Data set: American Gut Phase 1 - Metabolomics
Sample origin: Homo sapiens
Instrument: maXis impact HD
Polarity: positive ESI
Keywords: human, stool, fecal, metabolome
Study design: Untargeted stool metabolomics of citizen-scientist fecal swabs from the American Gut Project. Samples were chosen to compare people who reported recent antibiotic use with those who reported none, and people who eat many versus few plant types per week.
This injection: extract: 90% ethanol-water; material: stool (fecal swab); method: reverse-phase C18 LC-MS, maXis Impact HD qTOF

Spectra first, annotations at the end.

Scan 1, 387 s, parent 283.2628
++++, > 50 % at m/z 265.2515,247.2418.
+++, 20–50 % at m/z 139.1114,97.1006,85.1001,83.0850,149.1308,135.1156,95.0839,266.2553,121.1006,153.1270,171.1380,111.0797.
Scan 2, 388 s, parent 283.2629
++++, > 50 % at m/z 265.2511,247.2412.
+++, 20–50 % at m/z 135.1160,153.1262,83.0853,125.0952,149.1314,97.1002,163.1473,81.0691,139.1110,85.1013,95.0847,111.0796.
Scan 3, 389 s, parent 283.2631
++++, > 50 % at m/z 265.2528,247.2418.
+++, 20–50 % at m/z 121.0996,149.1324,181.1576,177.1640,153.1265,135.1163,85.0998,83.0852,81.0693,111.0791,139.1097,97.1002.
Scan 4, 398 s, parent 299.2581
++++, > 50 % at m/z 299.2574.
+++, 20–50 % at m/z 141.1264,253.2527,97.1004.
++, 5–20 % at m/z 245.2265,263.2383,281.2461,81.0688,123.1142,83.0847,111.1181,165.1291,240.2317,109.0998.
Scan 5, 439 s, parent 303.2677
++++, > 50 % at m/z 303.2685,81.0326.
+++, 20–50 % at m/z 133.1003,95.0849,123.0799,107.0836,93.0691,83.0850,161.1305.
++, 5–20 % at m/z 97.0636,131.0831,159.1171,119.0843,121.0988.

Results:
1 (283.2628): Composition C18H35O2+; not identified further.
2 (283.2629): Composition C18H35O2+; not identified further.
3 (283.2631): Composition C18H35O2+; not identified further.
4 (299.2581): Composition C18H35O3+; not identified further.
Chance of each structure for C18H34O3 [M+H]+: FA 18:1+1O, CCCCCCCCC1OC1CCCCCCCC(=O)O 25%; 10-Oxooctadecanoic acid, CCCCCCCCC(=O)CCCCCCCCC(=O)O 4%; other 71%
5 (303.2677): Composition C21H35O+; not identified further.
